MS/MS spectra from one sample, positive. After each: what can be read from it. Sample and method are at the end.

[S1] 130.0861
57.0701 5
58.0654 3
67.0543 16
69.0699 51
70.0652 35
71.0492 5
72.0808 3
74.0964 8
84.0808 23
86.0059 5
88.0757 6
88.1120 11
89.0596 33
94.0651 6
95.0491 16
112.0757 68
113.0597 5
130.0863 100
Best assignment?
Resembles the [M+H]+ spectrum of Mevalolactone (CC1(O)CCOC(=O)C1, m/z 131.0703); the precursor differs by +HN -O. (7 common, 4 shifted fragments) Formula C6H11NO2, [M+H]+. The scaffold is a hypothesis. Retention time: 9.4 min.
Assigned peaks: 57.0701: C4H9+ loss of C2H3NO2; 58.0654: C3H8N+ loss of C3H4O2; 67.0543: C5H7+ loss of CH5NO2; 69.0699: C5H9+ loss of CH3NO2; 70.0652: C4H8N+ loss of C2H4O2; 71.0492: C4H7O+ loss of C2H5NO; 74.0964: C4H12N+ loss of C2O2; 88.0757: C4H10NO+ loss of C2H2O; 89.0596: C4H9O2+ loss of C2H3N; 94.0651: C6H8N+ loss of 2 H2O; 95.0491: C6H7O+ loss of H2O + NH3; 112.0757: C6H10NO+ loss of H2O; 113.0597: C6H9O2+ loss of NH3; 130.0863: precursor

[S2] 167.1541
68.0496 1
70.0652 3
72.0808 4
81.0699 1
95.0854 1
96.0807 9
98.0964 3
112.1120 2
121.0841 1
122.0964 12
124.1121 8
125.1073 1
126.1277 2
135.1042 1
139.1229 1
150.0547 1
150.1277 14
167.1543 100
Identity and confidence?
Composition C10H19N2+; not identified further. Retention time: 9.6 min.
Assigned peaks: 68.0496: C4H6N+ loss of C6H13N; 70.0652: C4H8N+ loss of C6H11N; 72.0808: C4H10N+ loss of C6H9N; 81.0699: C6H9+ loss of C4H10N2; 95.0854: C7H11+ loss of C3H8N2; 96.0807: C6H10N+ loss of C4H9N; 98.0964: C6H12N+ loss of C4H7N; 112.1120: C7H14N+ loss of C3H5N; 122.0964: C8H12N+ loss of C2H7N; 124.1121: C8H14N+ loss of C2H5N; 125.1073: C7H13N2+ loss of C3H6; 126.1277: C8H16N+ loss of C2H3N; 139.1229: C8H15N2+ loss of C2H4; 150.1277: C10H16N+ loss of NH3; 167.1543: precursor

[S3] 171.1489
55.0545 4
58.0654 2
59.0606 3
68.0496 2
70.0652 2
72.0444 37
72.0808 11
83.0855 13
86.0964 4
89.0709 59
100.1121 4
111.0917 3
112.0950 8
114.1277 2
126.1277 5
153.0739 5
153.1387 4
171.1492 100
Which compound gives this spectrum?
Likely formula C9H18N2O ([M+H]+, ion C9H19N2O+). Retention time: 9.7 min.
Assigned peaks: 55.0545: C4H7+; 59.0606: C2H7N2+; 72.0444: C3H6NO+ loss of C6H13N; 72.0808: C4H10N+ loss of C5H9NO; 83.0855: C6H11+ loss of C3H8N2O; 86.0964: C5H12N+ loss of C4H7NO; 89.0709: C3H9N2O+ loss of C6H10; 100.1121: C6H14N+ loss of C3H5NO; 111.0917: C6H11N2+ loss of C3H8O; 126.1277: C8H16N+ loss of CH3NO; 153.1387: C9H17N2+ loss of H2O; 171.1492: precursor
Candidates for C9H18N2O [M+H]+, with the chance of each: 3-Cyclohexyl-1,1-dimethylurea, CN(C)C(=O)NC1CCCCC1, p=0.27; other, p=0.73

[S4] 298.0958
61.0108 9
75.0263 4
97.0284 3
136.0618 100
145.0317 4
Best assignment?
Putatively 5'-methylthioadenosine (C11H15N5O3S, [M+H]+): c1(N)ncnc2c1ncn2C1OC(CSC)C(O)C1O. Retention time: 9.8 min.
Assigned peaks: 61.0108: C2H5S+; 75.0263: C3H7S+; 97.0284: C5H5O2+; 136.0618: C5H6N5+ protonated adenine; 145.0317: C6H9O2S+

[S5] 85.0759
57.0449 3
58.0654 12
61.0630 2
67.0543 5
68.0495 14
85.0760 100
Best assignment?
Composition C4H9N2+; not identified further. Retention time: 9.8 min.
Assigned peaks: 57.0449: C2H5N2+ loss of C2H4; 58.0654: C3H8N+ loss of HCN; 68.0495: C4H6N+ loss of NH3; 85.0760: precursor

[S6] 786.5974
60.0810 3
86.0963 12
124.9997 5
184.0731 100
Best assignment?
[M+H]+ of PC 36:2, C44H84NO8P (rule-based lipid annotation). Sum composition; the individual chains are not resolved. Retention time: 9.9 min.
Assigned peaks: 86.0963: C5H12N+; 124.9997: C2H6O4P+; 184.0731: C5H15NO4P+

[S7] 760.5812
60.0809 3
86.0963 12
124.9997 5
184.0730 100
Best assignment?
[M+H]+ of PC 34:1, C42H82NO8P (rule-based lipid annotation). Retention time: 9.9 min.
Assigned peaks: 86.0963: C5H12N+; 124.9997: C2H6O4P+; 184.0730: C5H15NO4P+

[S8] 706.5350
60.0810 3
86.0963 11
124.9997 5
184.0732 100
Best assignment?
Level 3: PC 30:0 | C38H76NO8P | [M+H]+. Only the total of carbons and double bonds is known. Retention time: 10.0 min.
Assigned peaks: 86.0963: C5H12N+; 124.9997: C2H6O4P+; 184.0732: C5H15NO4P+

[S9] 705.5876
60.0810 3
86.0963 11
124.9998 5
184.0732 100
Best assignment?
[M+H]+ of SM 34:0;O2, C39H81N2O6P (rule-based lipid annotation). Only the total of carbons and double bonds is known. Retention time: 10.2 min.
Assigned peaks: 86.0963: C5H12N+; 124.9998: C2H6O4P+; 184.0732: C5H15NO4P+

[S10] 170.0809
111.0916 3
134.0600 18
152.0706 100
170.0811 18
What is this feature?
C8H11NO3, seen as [M+H]+; assigned to pyridoxine, Cc1ncc(CO)c(CO)c1O. Retention time: 10.2 min.
Assigned peaks: 134.0600: C8H8NO+ loss of 2 H2O; 152.0706: C8H10NO2+ loss of H2O; 170.0811: precursor
Candidates for C8H11NO3 [M+H]+, with the chance of each: pyridoxine, Cc1ncc(CO)c(CO)c1O, p=0.91; other, p=0.09

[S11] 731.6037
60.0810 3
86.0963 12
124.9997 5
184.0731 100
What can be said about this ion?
Lipid: SM 36:1;O2 (C41H83N2O6P, [M+H]+). Retention time: 10.3 min.
Assigned peaks: 86.0963: C5H12N+; 124.9997: C2H6O4P+; 184.0731: C5H15NO4P+

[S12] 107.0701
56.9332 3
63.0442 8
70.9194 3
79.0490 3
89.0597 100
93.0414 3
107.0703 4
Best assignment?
Composition C4H11O3+; not identified further. Retention time: 10.3 min.
Assigned peaks: 63.0442: C2H7O2+ loss of C2H4O; 89.0597: C4H9O2+ loss of H2O; 107.0703: precursor
Candidates for C4H10O3 [M+H]+, with the chance of each: Diethylene glycol, OCCOCCO, p=0.11; 1,2,4-Butanetriol, OCCC(O)CO, p=0.08; 3-methoxypropane-1,2-diol, COCC(O)CO, p=0.04; other, p=0.77

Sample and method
Source: Mus musculus
Mass spectrometer: Thermo Exactive Plus Orbitrap
Run details: material: bone marrow-derived macrophages; treatment: cystine starvation; genotype: wild type; method: HILIC, positive mode; time: 9 h; chromatography: HILIC; XBridge BEH Amide (150 x 2.1mm, 2.5um)
Dataset: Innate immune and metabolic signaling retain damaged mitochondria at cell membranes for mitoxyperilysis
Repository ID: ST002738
